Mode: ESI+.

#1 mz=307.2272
large (>30%): 307.227 [C19H31O3+ (precursor)]. medium (10-30%): 109.064 [C7H9O+ (loss of C12H22O2)] 165.129 251.164 [C15H23O3+ (loss of C4H8)] 291.197. small (<10%): 81.069 95.086 [C7H11+] 121.066 [C8H9O+ (loss of C11H22O2)] 133.098 147.121 165.091 [C10H13O2+ (loss of C9H18O)] 171.099 173.133 [C13H17+ (loss of C6H14O3)] 193.122 [C12H17O2+ (loss of C7H14O)] 193.149 247.205 [C17H27O+ (loss of C2H4O2)] 252.168 289.217 [C19H29O2+ (loss of H2O)].
Composition C19H31O3+; not identified further. Observed at 5.6 min.
